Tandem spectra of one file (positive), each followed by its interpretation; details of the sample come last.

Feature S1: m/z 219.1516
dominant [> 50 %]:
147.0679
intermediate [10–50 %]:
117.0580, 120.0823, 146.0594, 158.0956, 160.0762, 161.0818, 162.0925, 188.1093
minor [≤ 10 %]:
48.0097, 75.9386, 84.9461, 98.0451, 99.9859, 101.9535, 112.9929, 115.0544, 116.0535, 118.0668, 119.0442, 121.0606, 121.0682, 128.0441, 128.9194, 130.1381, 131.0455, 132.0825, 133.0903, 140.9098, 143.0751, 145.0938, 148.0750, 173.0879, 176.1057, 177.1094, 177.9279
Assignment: Eseroline, CN1CCC2(C)c3cc(O)ccc3N(C)C12 or a close isomer (C13H18N2O, [M+H]+). Likely class: Indoles and derivatives. Observed at 2.6 min.
Assigned peaks: 176.1057 = C11H14NO+ (loss of C2H5N); 162.0925 = C10H12NO+ (loss of C3H7N); 160.0762 = C10H10NO+ (loss of C3H9N); 158.0956 = C11H12N+ (loss of C2H7NO); 148.0750 = C9H10NO+ (loss of C4H9N); 146.0594 = C9H8NO+ (loss of C4H11N); 120.0823 = C8H10N+ (loss of C5H9NO); 115.0544 = C9H7+
Structure candidates for C13H18N2O [M+H]+, most likely first: Eseroline, CN1CCC2(C)c3cc(O)ccc3N(C)C12 41%; other 59%

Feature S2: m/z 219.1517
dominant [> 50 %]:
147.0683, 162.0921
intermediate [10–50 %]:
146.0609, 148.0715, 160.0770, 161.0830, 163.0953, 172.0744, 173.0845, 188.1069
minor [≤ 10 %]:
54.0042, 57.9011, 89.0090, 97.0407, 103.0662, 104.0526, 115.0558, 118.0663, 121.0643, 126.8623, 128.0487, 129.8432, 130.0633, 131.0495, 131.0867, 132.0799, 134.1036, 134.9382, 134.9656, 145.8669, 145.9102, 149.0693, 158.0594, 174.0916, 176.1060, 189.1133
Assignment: Eseroline, CN1CCC2(C)c3cc(O)ccc3N(C)C12 or a close isomer (C13H18N2O, [M+H]+). Likely class: Indoles and derivatives. Observed at 2.6 min.
Assigned peaks: 188.1069 = C12H14NO+ (loss of CH5N); 176.1060 = C11H14NO+ (loss of C2H5N); 174.0916 = C11H12NO+ (loss of C2H7N); 162.0921 = C10H12NO+ (loss of C3H7N); 160.0770 = C10H10NO+ (loss of C3H9N); 149.0693 = C8H9N2O+ (loss of C5H10); 146.0609 = C9H8NO+ (loss of C4H11N); 132.0799 = C9H10N+ (loss of C4H9NO); 131.0867 = C10H11+ (loss of C3H8N2O); 131.0495 = C9H7O+ (loss of C4H12N2); 130.0633 = C9H8N+ (loss of C4H11NO); 121.0643 = C8H9O+ (loss of C5H10N2); 118.0663 = C8H8N+; 97.0407 = C4H5N2O+
Structure candidates for C13H18N2O [M+H]+, most likely first: Eseroline, CN1CCC2(C)c3cc(O)ccc3N(C)C12 41%; other 59%

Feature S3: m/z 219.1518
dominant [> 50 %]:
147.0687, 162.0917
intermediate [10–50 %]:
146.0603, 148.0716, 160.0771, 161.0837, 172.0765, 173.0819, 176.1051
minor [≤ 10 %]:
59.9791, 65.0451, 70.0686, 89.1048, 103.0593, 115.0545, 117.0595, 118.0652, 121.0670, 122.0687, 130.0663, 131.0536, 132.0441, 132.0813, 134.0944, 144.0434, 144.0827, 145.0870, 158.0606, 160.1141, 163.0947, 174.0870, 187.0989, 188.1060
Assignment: Eseroline, CN1CCC2(C)c3cc(O)ccc3N(C)C12 or a close isomer (C13H18N2O, [M+H]+). Likely class: Indoles and derivatives. Observed at 2.7 min.
Assigned peaks: 188.1060 = C12H14NO+ (loss of CH5N); 176.1051 = C11H14NO+ (loss of C2H5N); 162.0917 = C10H12NO+ (loss of C3H7N); 160.0771 = C10H10NO+ (loss of C3H9N); 146.0603 = C9H8NO+ (loss of C4H11N); 134.0944 = C9H12N+ (loss of C4H7NO); 118.0652 = C8H8N+
Structure candidates for C13H18N2O [M+H]+, most likely first: Eseroline, CN1CCC2(C)c3cc(O)ccc3N(C)C12 42%; other 58%

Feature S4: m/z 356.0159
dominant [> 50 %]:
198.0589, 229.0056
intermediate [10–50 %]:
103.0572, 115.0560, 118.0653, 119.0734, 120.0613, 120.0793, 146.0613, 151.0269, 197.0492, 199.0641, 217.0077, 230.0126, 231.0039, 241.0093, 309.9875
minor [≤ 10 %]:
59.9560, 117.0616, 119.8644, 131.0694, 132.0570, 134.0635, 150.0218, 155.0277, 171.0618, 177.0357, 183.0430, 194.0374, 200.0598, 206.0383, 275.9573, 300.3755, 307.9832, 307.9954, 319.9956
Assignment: thiamphenicol, CS(=O)(=O)c1ccc(C(O)C(CO)NC(=O)C(Cl)Cl)cc1; C12H15Cl2NO5S, [M+H]+. No standard was run. Observed at 3.1 min.
Assigned peaks: 241.0093 = C11H10ClO2S+; 231.0039 = C9H8ClO5+; 217.0077 = C9H10ClO2S+; 198.0589 = C9H12NO2S+; 177.0357 = C10H9OS+; 155.0277 = C5H12ClOS+; 150.0218 = C4H8NO3S+; 134.0635 = C5H12NOS+; 132.0570 = C6H11ClN+; 131.0694 = C6H11O3+; 118.0653 = C8H8N+; 115.0560 = C6H11S+; 103.0572 = C5H11S+
Structure candidates for C12H15Cl2NO5S [M+H]+, most likely first: thiamphenicol, CS(=O)(=O)c1ccc(C(O)C(CO)NC(=O)C(Cl)Cl)cc1 99%; other 1%

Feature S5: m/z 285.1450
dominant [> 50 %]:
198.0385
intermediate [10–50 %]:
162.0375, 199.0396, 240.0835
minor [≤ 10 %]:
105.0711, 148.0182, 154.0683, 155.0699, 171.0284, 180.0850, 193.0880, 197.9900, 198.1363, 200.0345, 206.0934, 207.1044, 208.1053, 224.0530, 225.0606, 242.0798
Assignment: Promethazine, CC(CN1c2ccccc2Sc2ccccc21)N(C)C; C17H20N2S, [M+H]+. No standard was run. Observed at 3.8 min.
Assigned peaks: 240.0835 = C15H14NS+ (loss of C2H7N); 198.0385 = C12H8NS+ (loss of C5H13N); 162.0375 = C9H8NS+; 154.0683 = C8H12NS+
Structure candidates for C17H20N2S [M+H]+, most likely first: Promethazine, CC(CN1c2ccccc2Sc2ccccc21)N(C)C 91%; other 9%

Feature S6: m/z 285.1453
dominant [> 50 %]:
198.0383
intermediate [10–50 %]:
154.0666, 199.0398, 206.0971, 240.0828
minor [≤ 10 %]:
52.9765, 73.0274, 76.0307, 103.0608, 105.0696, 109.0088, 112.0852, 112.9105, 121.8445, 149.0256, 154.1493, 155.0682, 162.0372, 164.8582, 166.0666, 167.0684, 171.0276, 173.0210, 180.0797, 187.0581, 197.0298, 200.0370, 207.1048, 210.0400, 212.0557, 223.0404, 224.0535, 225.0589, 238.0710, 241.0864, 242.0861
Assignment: Promethazine, CC(CN1c2ccccc2Sc2ccccc21)N(C)C; C17H20N2S, [M+H]+. No standard was run. Observed at 3.8 min.
Assigned peaks: 240.0828 = C15H14NS+ (loss of C2H7N); 198.0383 = C12H8NS+ (loss of C5H13N); 180.0797 = C13H10N+; 171.0276 = C11H7S+; 154.0666 = C8H12NS+; 105.0696 = C8H9+
Structure candidates for C17H20N2S [M+H]+, most likely first: Promethazine, CC(CN1c2ccccc2Sc2ccccc21)N(C)C 91%; other 9%

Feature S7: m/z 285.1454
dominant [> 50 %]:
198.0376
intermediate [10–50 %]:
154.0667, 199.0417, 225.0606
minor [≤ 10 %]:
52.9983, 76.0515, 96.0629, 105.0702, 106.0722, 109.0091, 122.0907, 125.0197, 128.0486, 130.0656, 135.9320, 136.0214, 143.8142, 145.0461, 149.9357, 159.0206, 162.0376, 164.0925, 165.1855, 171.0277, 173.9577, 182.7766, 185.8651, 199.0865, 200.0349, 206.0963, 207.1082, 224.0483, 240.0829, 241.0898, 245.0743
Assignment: Promethazine, CC(CN1c2ccccc2Sc2ccccc21)N(C)C; C17H20N2S, [M+H]+. No standard was run. Likely class: Benzothiazines. Observed at 3.8 min.
Assigned peaks: 240.0829 = C15H14NS+ (loss of C2H7N); 198.0376 = C12H8NS+ (loss of C5H13N); 171.0277 = C11H7S+; 154.0667 = C8H12NS+; 136.0214 = C7H6NS+; 130.0656 = C9H8N+; 105.0702 = C8H9+
Structure candidates for C17H20N2S [M+H]+, most likely first: Promethazine, CC(CN1c2ccccc2Sc2ccccc21)N(C)C 91%; other 9%

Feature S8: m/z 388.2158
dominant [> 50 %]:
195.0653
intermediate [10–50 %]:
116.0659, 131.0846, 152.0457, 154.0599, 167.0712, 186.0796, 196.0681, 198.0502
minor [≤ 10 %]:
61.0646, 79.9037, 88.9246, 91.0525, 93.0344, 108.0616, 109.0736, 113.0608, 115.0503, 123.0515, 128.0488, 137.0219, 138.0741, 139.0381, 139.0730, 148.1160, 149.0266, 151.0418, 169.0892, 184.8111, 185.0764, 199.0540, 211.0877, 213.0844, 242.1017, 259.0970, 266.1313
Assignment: The ion is C22H30NO5+. Observed at 4.0 min.
Assigned peaks: 259.0970 = C15H15O4+; 242.1017 = C11H16NO5+; 195.0653 = C10H11O4+; 167.0712 = C9H11O3+; 139.0381 = C7H7O3+; 138.0741 = C4H12NO4+; 137.0219 = C7H5O3+; 131.0846 = C10H11+; 128.0488 = C9H6N+; 113.0608 = C6H9O2+; 93.0344 = C6H5O+; 91.0525 = C7H7+; 61.0646 = C3H9O+

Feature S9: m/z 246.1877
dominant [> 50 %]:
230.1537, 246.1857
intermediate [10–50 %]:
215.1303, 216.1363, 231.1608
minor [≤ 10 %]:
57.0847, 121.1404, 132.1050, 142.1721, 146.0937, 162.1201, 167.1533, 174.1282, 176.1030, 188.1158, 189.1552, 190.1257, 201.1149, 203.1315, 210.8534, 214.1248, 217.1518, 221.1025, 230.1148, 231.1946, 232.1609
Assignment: Likely formula C16H23NO ([M+H]+, ion C16H24NO+). Observed at 6.4 min.
Assigned peaks: 246.1857 = C16H24NO+ (precursor); 230.1537 = C15H20NO+ (loss of CH4); 216.1363 = C14H18NO+ (loss of C2H6)
Structure candidates for C16H23NO [M+H]+, most likely first: 5,7-ditert-butyl-2-methyl-1,3-benzoxazole, Cc1nc2cc(C(C)(C)C)cc(C(C)(C)C)c2o1 33%; 6,8-ditert-butyl-2H-pyrano[2,3-c]pyridine, CC(C)(C)c1cc2c(c(C(C)(C)C)n1)OCC=C2 4%; other 63%

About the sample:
Mass spectrometer: maXis
Run details: run type: standard; extract: methanol; dose: 10 µM
Study: NIH Pharmacologically Active Library
